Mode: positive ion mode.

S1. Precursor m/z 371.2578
TOP [> 50 %] at m/z 147.1163 [C11H15+]; 325.2522 [C23H33O+ (loss of CH2O2)]; 371.2579 [precursor].
HIGH [15–50 %] at m/z 119.0839; 145.1003 [C11H13+]; 157.1019; 199.1485 [C15H19+]; 307.2417 [C23H31+ (loss of CH2O2 + H2O)]; 326.2547; 335.2370 [C24H31O+ (loss of 2 H2O)]; 353.2484.
MID [4–15 %] at m/z 105.0698 [C8H9+]; 131.0858 [C10H11+]; 159.1154 [C12H15+].
Best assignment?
Ion formula C24H35O3+; adduct and structure open. Retention 3.9 min.
Structure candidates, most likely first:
3,12-Diketocholanic acid, CC(CCC(=O)O)C1CCC2C3CCC4CC(=O)CCC4(C)C3CC(=O)C12C as [M+H-H2O]+ (38%)
3-alpha-7-beta-12-keto, CC(CCC(=O)O)C1CCC2C3C(O)CC4CC(O)CCC4(C)C3CC(=O)C12C as [M+H-2H2O]+ (3%)
not listed (59%)

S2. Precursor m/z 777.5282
TOP [> 50 %] at m/z 325.2513 [C23H33O+]; 371.2570 [C24H35O3+]; 389.2671 [C24H37O4+].
HIGH [15–50 %] at m/z 147.1161 [C11H15+]; 353.2480 [C24H33O2+]; 372.2599; 390.2727.
MID [4–15 %] at m/z 145.1002 [C11H13+]; 197.1323 [C15H17+]; 199.1486; 213.1617; 307.2408 [C23H31+]; 326.2544; 335.2348 [C24H31O+].
What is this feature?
Ion formula C48H73O8+; adduct and structure open. Likely class: Steroids and steroid derivatives. Retention 4.0 min.

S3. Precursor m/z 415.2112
TOP [> 50 %] at m/z 119.0847 [C9H11+].
HIGH [15–50 %] at m/z 120.0893.
MID [4–15 %] at m/z 91.0536 [C7H7+]; 103.0546 [C8H7+]; 105.0699 [C8H9+]; 107.0857 [C8H11+]; 117.0694 [C9H9+]; 129.0688 [C10H9+]; 135.0802 [C9H11O+]; 145.0972; 154.0791; 261.1862; 337.2512; 373.2781.
Identity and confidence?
Ion formula C24H31O6+; adduct and structure open. Retention 4.0 min.

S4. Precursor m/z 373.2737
TOP [> 50 %] at m/z 355.2633 [C24H35O2+ (loss of H2O)].
HIGH [15–50 %] at m/z 337.2502; 356.2673; 373.2707 [precursor].
MID [4–15 %] at m/z 95.0846 [C7H11+]; 119.0853 [C9H11+]; 159.1170 [C12H15+]; 183.1095; 245.1529 [C16H21O2+]; 268.2607; 285.2221; 338.2500; 357.2540; 371.2624.
What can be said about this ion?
Ion formula C24H37O3+; adduct and structure open. Retention 4.0 min.

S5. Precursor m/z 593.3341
TOP [> 50 %] at m/z 301.1554 [C20H19N3+•].
HIGH [15–50 %] at m/z 180.1012 [C10H14NO2+]; 302.1572.
MID [4–15 %] at m/z 273.1628 [C21H21+]; 299.1393 [C17H19N2O3+]; 305.1888 [C22H25O+].
LOW [≤ 4 %] at m/z 120.0815; 181.1047; 214.1453; 225.1031.
Best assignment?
Ion formula C33H45N4O6+; adduct and structure open. Likely class: Tetrapyrroles and derivatives. Retention 4.8 min.

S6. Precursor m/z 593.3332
TOP [> 50 %] at m/z 301.1552 [C17H21N2O3+].
HIGH [15–50 %] at m/z 180.1022 [C10H14NO2+]; 302.1550.
MID [4–15 %] at m/z 213.0981 [C8H13N4O3+]; 213.1329; 214.1462; 242.1425; 273.1618; 299.1379 [C17H19N2O3+]; 591.3878.
LOW [≤ 4 %] at m/z 120.0803; 226.1096; 227.1172; 257.1219.
What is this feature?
C33H45N4O6+; most likely C33H44N4O6 as [M+H]+. No structure assigned. Likely class: Tetrapyrroles and derivatives. Retention 4.9 min.
Structure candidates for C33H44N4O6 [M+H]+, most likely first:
Urobilinogen, CCC1=C(C)C(Cc2[nH]c(Cc3[nH]c(CC4NC(=O)C(C)=C4CC)c(C)c3CCC(=O)O)c(CCC(=O)O)c2C)NC1=O (45%)
not listed (55%)

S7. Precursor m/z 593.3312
TOP [> 50 %] at m/z 301.1540 [C17H21N2O3+].
HIGH [15–50 %] at m/z 180.1008 [C10H14NO2+]; 302.1568.
MID [4–15 %] at m/z 273.1594 [C16H21N2O2+]; 305.1855 [C17H25N2O3+].
LOW [≤ 4 %] at m/z 213.1370; 303.1618.
Annotation?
Ion formula C33H45N4O6+; adduct and structure open. Likely class: Tetrapyrroles and derivatives. Retention 4.9 min.

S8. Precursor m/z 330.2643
TOP [> 50 %] at m/z 76.0394 [C2H6NO2+]; 312.2527 [C18H34NO3+ (loss of H2O)].
HIGH [15–50 %] at m/z 95.0852 [C7H11+]; 219.2094 [C16H27+]; 237.2192.
MID [4–15 %] at m/z 81.0690 [C6H9+]; 107.0857 [C8H11+]; 109.1030; 123.1168 [C9H15+]; 149.1322 [C11H17+]; 151.1107; 175.0293; 211.1135; 313.2607.
Annotation?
Tentative: 3-hydroxyhexadecanoyl glycine (C18H35NO4, [M+H]+), CCCCCCCCCCCCCC(O)CC(=O)NCC(=O)O, or a close isomer. Chain isomers are possible. (Organic acids and derivatives > Carboxylic acids and derivatives). Retention 5.0 min.

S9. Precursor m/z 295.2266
TOP [> 50 %] at m/z 277.2150 [C18H29O2+ (loss of H2O)].
HIGH [15–50 %] at m/z 179.1426 [C12H19O+]; 278.2212; 293.2105.
MID [4–15 %] at m/z 97.0994; 99.0798 [C6H11O+]; 135.1210; 151.1091; 242.1943; 249.2183; 259.2025; 263.2361; 279.2314; 295.2288 [precursor].
Which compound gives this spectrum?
C18H31O3+; most likely C18H30O3 as [M+H]+. No structure assigned. Retention 5.0 min.

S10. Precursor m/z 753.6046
TOP [> 50 %] at m/z 359.2943 [C24H39O2+].
HIGH [15–50 %] at m/z 360.2979.
MID [4–15 %] at m/z 121.1005 [C9H13+]; 135.1166 [C10H15+]; 149.1323 [C11H17+]; 163.1490; 177.1641 [C13H21+]; 195.1378 [C12H19O2+]; 209.1535 [C13H21O2+]; 249.1834 [C16H25O2+]; 263.2009 [C17H27O2+]; 323.2761; 341.2845.
LOW [≤ 4 %] at m/z 342.2867.
Best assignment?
Ion formula C48H81O6+; adduct and structure open. Retention 5.2 min.

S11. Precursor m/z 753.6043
TOP [> 50 %] at m/z 359.2944 [C24H39O2+].
HIGH [15–50 %] at m/z 341.2836 [C24H37O+]; 360.2983.
MID [4–15 %] at m/z 109.1014 [C8H13+]; 121.1006 [C9H13+]; 135.1162 [C10H15+]; 149.1334; 163.1499; 195.1397; 249.1846 [C16H25O2+]; 323.2726 [C24H35+]; 357.2816.
LOW [≤ 4 %] at m/z 177.1644; 217.1962.
Annotation?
Ion formula C48H81O6+; adduct and structure open. Likely class: Steroids and steroid derivatives. Retention 5.2 min.

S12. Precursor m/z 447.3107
TOP [> 50 %] at m/z 309.2573 [C23H33+]; 355.2628 [C24H35O2+ (loss of C3H8O3)].
HIGH [15–50 %] at m/z 145.0985; 337.2520 [C24H33O+]; 356.2686; 429.2999 [C27H41O4+ (loss of H2O)].
MID [4–15 %] at m/z 149.1327 [C11H17+]; 159.1165 [C12H15+]; 199.1471 [C15H19+]; 215.1805; 310.2569; 338.2603; 373.2700; 430.3061.
Identity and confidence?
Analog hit: 12-Ketolithocholic acid | CC(CCC(=O)O)C1CCC2C3CCC4CC(O)CCC4(C)C3CC(=O)C12C | [M+H]+ | delta +56.0262 | +C3H4O. So [M+H]+ of C27H42O5. The link is tentative. Retention 5.4 min.

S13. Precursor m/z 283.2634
TOP [> 50 %] at m/z 247.2418 [C18H31+ (loss of 2 H2O)]; 265.2522 [C18H33O+ (loss of H2O)].
HIGH [15–50 %] at m/z 83.0857 [C6H11+]; 85.1017 [C6H13+]; 163.1485; 167.1432 [C11H19O+]; 177.1640; 181.1589 [C12H21O+]; 195.1731 [C13H23O+ (loss of C5H12O)]; 248.2460; 266.2559; 283.2624 [precursor].
MID [4–15 %] at m/z 135.1171 [C10H15+]; 209.1895 [C14H25O+ (loss of C4H10O)].
What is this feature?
Ion formula C18H35O2+; adduct and structure open. Retention 5.4 min.

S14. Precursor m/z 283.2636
TOP [> 50 %] at m/z 247.2426; 265.2528 [C18H33O+ (loss of H2O)].
HIGH [15–50 %] at m/z 163.1484; 167.1430 [C11H19O+]; 177.1638; 181.1589 [C12H21O+]; 191.1798; 248.2461; 266.2563; 283.2638 [precursor].
MID [4–15 %] at m/z 83.0859 [C6H11+]; 135.1168 [C10H15+]; 195.1748 [C13H23O+ (loss of C5H12O)]; 209.1901 [C14H25O+ (loss of C4H10O)].
What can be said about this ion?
Ion formula C18H35O2+; adduct and structure open. Retention 5.4 min.

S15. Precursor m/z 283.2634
TOP [> 50 %] at m/z 247.2419 [C18H31+ (loss of 2 H2O)]; 265.2532.
HIGH [15–50 %] at m/z 83.0855 [C6H11+]; 85.1007 [C6H13+]; 97.1010 [C7H13+]; 135.1167 [C10H15+]; 139.1114 [C9H15O+]; 153.1271 [C10H17O+]; 163.1483; 167.1423 [C11H19O+]; 177.1645; 181.1583 [C12H21O+]; 191.1795; 248.2453.
Best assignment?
Ion formula C18H35O2+; adduct and structure open. Retention 5.4 min.

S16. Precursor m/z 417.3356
TOP [> 50 %] at m/z 137.0595 [C8H9O2+]; 417.3374 [precursor].
HIGH [15–50 %] at m/z 177.0905 [C11H13O2+]; 207.1007 [C12H15O3+].
MID [4–15 %] at m/z 138.0627; 163.0767; 189.0911 [C12H13O2+]; 191.1066 [C12H15O2+]; 203.1067 [C13H15O2+]; 217.1195; 399.3281.
LOW [≤ 4 %] at m/z 121.0638; 179.1087; 271.2025.
Best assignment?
Ion formula C27H45O3+; adduct and structure open. Retention 5.5 min.

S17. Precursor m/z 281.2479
TOP [> 50 %] at m/z 141.1273 [C9H17O+].
HIGH [15–50 %] at m/z 79.0533 [C6H7+]; 81.0699 [C6H9+]; 83.0846 [C6H11+]; 95.0855 [C7H11+]; 97.1029; 107.0858 [C8H11+]; 109.1015 [C8H13+]; 123.1167 [C9H15+]; 245.2260 [C18H29+ (loss of 2 H2O)]; 281.2452 [precursor].
MID [4–15 %] at m/z 142.1304; 169.1593; 253.2541.
What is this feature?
Ion formula C18H33O2+; adduct and structure open. Likely class: Fatty Acyls. Retention 5.6 min.

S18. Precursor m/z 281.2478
TOP [> 50 %] at m/z 81.0693 [C6H9+]; 141.1278 [C9H17O+].
HIGH [15–50 %] at m/z 79.0537 [C6H7+]; 83.0853 [C6H11+]; 95.0840; 97.1018 [C7H13+]; 107.0862 [C8H11+]; 109.1023; 123.1169 [C9H15+]; 133.1025; 142.1302; 169.1569.
MID [4–15 %] at m/z 253.2529 [C17H33O+ (loss of CO)]; 281.2475 [precursor].
What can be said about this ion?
Ion formula C18H33O2+; adduct and structure open. Likely class: Fatty Acyls. Retention 5.6 min.

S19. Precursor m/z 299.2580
TOP [> 50 %] at m/z 141.1272 [C9H17O+]; 253.2525 [C17H33O+ (loss of CH2O2)]; 299.2581 [precursor].
HIGH [15–50 %] at m/z 81.0699 [C6H9+]; 83.0854 [C6H11+]; 95.0856 [C7H11+]; 97.1007 [C7H13+]; 109.1009 [C8H13+]; 111.1167 [C8H15+]; 123.1163 [C9H15+]; 235.2425; 245.2263 [C18H29+ (loss of 3 H2O)]; 263.2371 [C18H31O+ (loss of 2 H2O)]; 281.2477 [C18H33O2+ (loss of H2O)].
Identity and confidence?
Ion formula C18H35O3+; adduct and structure open. Likely class: Fatty Acyls. Retention 5.6 min.

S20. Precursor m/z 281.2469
TOP [> 50 %] at m/z 81.0706 [C6H9+]; 141.1266 [C9H17O+].
HIGH [15–50 %] at m/z 83.0856 [C6H11+]; 95.0845 [C7H11+]; 97.1012 [C7H13+]; 107.0852 [C8H11+]; 123.1160 [C9H15+]; 139.1091; 253.2503.
MID [4–15 %] at m/z 105.0717; 111.1146; 121.1021; 124.1225; 235.2391.
Annotation?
Ion formula C18H33O2+; adduct and structure open. Retention 5.7 min.

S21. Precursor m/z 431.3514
TOP [> 50 %] at m/z 151.0747 [C9H11O2+]; 431.3510 [precursor].
HIGH [15–50 %] at m/z 221.1168 [C13H17O3+].
MID [4–15 %] at m/z 152.0777; 177.0905 [C11H13O2+]; 191.1070 [C12H15O2+]; 203.1057 [C13H15O2+]; 205.1220 [C13H17O2+]; 217.1219 [C14H17O2+]; 231.1375 [C15H19O2+]; 413.3395 [C28H45O2+ (loss of H2O)].
LOW [≤ 4 %] at m/z 165.0896; 293.2856; 414.3474.
What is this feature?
Ion formula C28H47O3+; adduct and structure open. Likely class: Prenol lipids. Retention 5.8 min.

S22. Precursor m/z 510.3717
TOP [> 50 %] at m/z 142.0260 [C2H9NO4P+]; 369.3511 [C27H45+].
HIGH [15–50 %] at m/z 147.1166 [C11H15+].
MID [4–15 %] at m/z 81.0688 [C6H9+]; 83.0856 [C6H11+]; 95.0834; 109.1003 [C8H13+]; 121.1011 [C9H13+]; 133.0991; 135.1125; 149.1323 [C11H17+]; 161.1295; 215.1754; 370.3550.
Identity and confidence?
C29H52NO4P, [M+H]+: CC(C)CCCC(C)C1CCC2C3CC=C4CC(OP(=O)(O)OCCN)CCC4(C)C3CCC12C or an isomer (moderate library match). Retention 6.2 min.

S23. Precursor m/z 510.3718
TOP [> 50 %] at m/z 142.0258 [C2H9NO4P+]; 369.3514 [C27H45+].
HIGH [15–50 %] at m/z 95.0853 [C7H11+].
MID [4–15 %] at m/z 81.0674; 109.1024; 111.1183; 133.1004 [C10H13+]; 135.1152; 147.1166 [C11H15+]; 161.1321 [C12H17+]; 175.1487; 203.1763; 233.2237; 370.3517.
Best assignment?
C29H52NO4P, [M+H]+: CC(C)CCCC(C)C1CCC2C3CC=C4CC(OP(=O)(O)OCCN)CCC4(C)C3CCC12C or an isomer (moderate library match). Retention 6.2 min.

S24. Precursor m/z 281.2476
TOP [> 50 %] at m/z 263.2371 [C18H31O+ (loss of H2O)].
HIGH [15–50 %] at m/z 83.0832; 97.1012 [C7H13+]; 147.1163 [C11H15+]; 161.1330; 189.1620; 243.2321 [C15H31O2+ (loss of C3H2)]; 245.2264 [C18H29+ (loss of 2 H2O)]; 246.2286; 261.2393; 264.2403.
MID [4–15 %] at m/z 165.1608; 193.1585 [C13H21O+ (loss of C5H12O)]; 281.2515.
Which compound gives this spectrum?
Ion formula C18H33O2+; adduct and structure open. Retention 6.4 min.

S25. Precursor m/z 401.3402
TOP [> 50 %] at m/z 137.0600 [C8H9O2+].
HIGH [15–50 %] at m/z 177.0919; 191.1065 [C12H15O2+]; 401.3388 [precursor].
MID [4–15 %] at m/z 109.0655 [C7H9O+]; 111.1174 [C8H15+]; 125.1322 [C9H17+]; 127.1453; 135.0794 [C9H11O+]; 139.1495; 163.0746 [C10H11O2+]; 205.1218 [C13H17O2+]; 282.2777; 399.3962.
Best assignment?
Ion formula C27H45O2+; adduct and structure open. Retention 6.8 min.
Structure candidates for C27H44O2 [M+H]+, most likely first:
2,8-dimethyl-2-(4,8,12-trimethyltridecyl)chromen-6-ol, Cc1cc(O)cc2c1OC(C)(CCCC(C)CCCC(C)CCCC(C)C)C=C2 (7%)
CC(C)=CCCC(C)CCCC(C)CCCC1(C)CCc2cc(O)cc(C)c2O1 (5%)
CC(=CCCC(C)CCCC1(C)CCc2cc(O)cc(C)c2O1)CCCC(C)C (4%)
CC(=CCCC1(C)CCc2cc(O)cc(C)c2O1)CCCC(C)CCCC(C)C (4%)
not listed (80%)

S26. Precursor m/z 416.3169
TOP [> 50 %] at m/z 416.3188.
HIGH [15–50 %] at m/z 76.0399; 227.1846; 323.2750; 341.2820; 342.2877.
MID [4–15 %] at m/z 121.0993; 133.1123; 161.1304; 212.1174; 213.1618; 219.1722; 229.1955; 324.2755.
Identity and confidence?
Not annotated. Retention 7.2 min.

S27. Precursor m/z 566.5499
TOP [> 50 %] at m/z 264.2683 [C18H34N+].
HIGH [15–50 %] at m/z 265.2708; 282.2790 [C18H36NO+]; 548.5399 [C36H70NO2+ (loss of H2O)].
MID [4–15 %] at m/z 252.2656; 298.2747; 518.5278 [C35H68NO+ (loss of CH4O2)]; 530.5254; 549.5422; 564.5391.
LOW [≤ 4 %] at m/z 280.2621; 283.2861.
Annotation?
Level 3: Cer 18:1;O2/18:0 | C36H71NO3 | [M+H]+. Retention 8.2 min.

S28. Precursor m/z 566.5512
TOP [> 50 %] at m/z 264.2689 [C18H34N+]; 548.5409 [C36H70NO2+ (loss of H2O)].
HIGH [15–50 %] at m/z 265.2740; 282.2781 [C18H36NO+]; 549.5455.
MID [4–15 %] at m/z 252.2685 [C17H34N+]; 292.3033; 298.2748; 530.5296 [C36H68NO+ (loss of 2 H2O)]; 564.5353.
LOW [≤ 4 %] at m/z 518.5229; 550.5453.
Identity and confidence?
Cer 18:1;O2/18:0, C36H71NO3, [M+H]+; ceramide by its class-specific fragments. Double-bond positions are not determined. Retention 8.2 min.

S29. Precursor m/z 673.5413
TOP [> 50 %] at m/z 355.2637 [C24H35O2+].
HIGH [15–50 %] at m/z 337.2563 [C17H37O6+]; 356.2680; 373.2734 [C24H37O3+].
MID [4–15 %] at m/z 145.1006 [C11H13+]; 215.1772; 245.1535 [C16H21O2+]; 283.2643; 309.2579 [C23H33+]; 319.2431; 338.2574; 357.2797; 374.2780; 637.5234.
What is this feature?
C42H73O6+; most likely C42H72O6 as [M+H]+. No structure assigned. Likely class: Steroids and steroid derivatives. Retention 8.2 min.
Structure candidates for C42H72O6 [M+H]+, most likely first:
CCCCCCC(O)CCCCCCCCCCC(=O)OC1CCC2(C)C(CCC3C2CC(=O)C2(C)C(C(C)CCC(=O)O)CCC32)C1 (in silico) (9%)
CCCCCCCCC=CCCCCCCCC(=O)OC1CCC2(C)C(C1)CC(O)C1C2CC(O)C2(C)C(C(C)CCC(=O)O)CCC12 (7%)
not listed (84%)

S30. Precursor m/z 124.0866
TOP [> 50 %] at m/z 124.0858 [precursor].
LOW [≤ 4 %] at m/z 83.0564; 107.0598 [C6H7N2+ (loss of NH3)].
Which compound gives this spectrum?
Ion formula C6H10N3+; adduct and structure open. Retention 8.3 min.

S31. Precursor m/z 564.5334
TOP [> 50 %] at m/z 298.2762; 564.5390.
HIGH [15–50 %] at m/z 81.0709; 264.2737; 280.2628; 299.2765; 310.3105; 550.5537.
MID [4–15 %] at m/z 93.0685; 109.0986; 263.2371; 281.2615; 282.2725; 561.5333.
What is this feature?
No confident match or formula. Retention 8.6 min.

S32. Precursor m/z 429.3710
TOP [> 50 %] at m/z 165.0903 [C10H13O2+]; 429.3696 [precursor].
MID [4–15 %] at m/z 81.0700 [C6H9+]; 83.0853 [C6H11+]; 111.0783; 149.0968; 167.0674; 177.0895; 189.1248; 205.1216 [C13H17O2+]; 233.1533 [C15H21O2+]; 289.2100; 303.2365; 411.3551.
What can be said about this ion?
Ion formula C29H49O2+; adduct and structure open. Retention 8.8 min.

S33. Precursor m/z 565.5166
TOP [> 50 %] at m/z 265.2511 [C18H33O+].
HIGH [15–50 %] at m/z 247.2404 [C18H31+]; 266.2528; 283.2620 [C18H35O2+]; 529.4979 [C36H65O2+ (loss of 2 H2O)].
MID [4–15 %] at m/z 81.0676; 83.0847 [C6H11+]; 95.0849 [C7H11+]; 97.1008 [C7H13+]; 121.0997; 157.1210 [C9H17O2+]; 167.1409; 248.2404; 530.4980.
What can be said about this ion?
Ion formula C36H69O4+; adduct and structure open. Likely class: Fatty Acyls. Retention 9.1 min.

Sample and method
Sample origin: Homo sapiens
Acquired on: maXis
Method: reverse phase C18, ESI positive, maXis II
Extract: methanol-water (1:1)
Material: feces
Clinical group: liver cirrhosis
Title: twin study
Accession: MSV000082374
